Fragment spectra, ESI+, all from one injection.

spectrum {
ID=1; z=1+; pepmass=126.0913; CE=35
41.038 : 479 [C3H5+ loss of C4H7NO]
42.034 : 66 [C2H4N+ loss of C5H8O]
55.054 : 65 [C4H7+ loss of C3H5NO]
58.065 : 234 [C3H8N+ loss of C4H4O]
62.088 : 89
69.033 : 1000 [C4H5O+ loss of C3H7N]
70.065 : 69 [C4H8N+ loss of C3H4O]
81.044 : 132
98.096 : 140 [C6H12N+ loss of CO]
126.091 : 412 [precursor]
}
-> The ion is C7H12NO+. (p = 1.00). It comes off at 6.0 min.

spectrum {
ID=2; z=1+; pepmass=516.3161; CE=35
81.070 : 999 [C6H9+]
93.070 : 434 [C7H9+]
95.085 : 822 [C7H11+]
107.085 : 657 [C8H11+]
109.101 : 587 [C8H13+]
121.101 : 883 [C9H13+]
135.116 : 436 [C10H15+]
149.132 : 1000 [C11H17+]
163.148 : 577 [C12H19+]
305.247 : 855 [C20H33O2+]
}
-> Likely formula C26H42O9 ([M+NH4]+, ion C26H46NO9+). (p = 0.97). It comes off at 6.0 min.

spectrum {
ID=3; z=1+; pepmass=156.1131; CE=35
44.049 : 135 [C2H6N+]
58.065 : 188 [C3H8N+ loss of C4H6N2O]
68.049 : 131 [C4H6N+ loss of C3H8N2O]
70.065 : 143 [C4H8N+ loss of C3H6N2O]
80.049 : 129 [C5H6N+ loss of C2H8N2O]
82.052 : 108
86.096 : 103 [C5H12N+ loss of C2H2N2O]
97.076 : 1000 [C5H9N2+ loss of C2H5NO]
114.102 : 448 [C5H12N3+ loss of C2H2O]
156.113 : 387 [precursor]
}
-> The ion is C7H14N3O+. (p = 0.98). It comes off at 6.0 min.

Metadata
Source: Homo sapiens
MS platform: Thermo Orbitrap Fusion Lumos Tribrid
Run details: time: day 28 after CAR T infusion; method: HILIC positive; material: bone marrow serum; treatment: CD19 CAR T cell therapy; clinical group: leukemia, long-term responder to CD19 CAR T therapy; outcome: Long-term responders
Data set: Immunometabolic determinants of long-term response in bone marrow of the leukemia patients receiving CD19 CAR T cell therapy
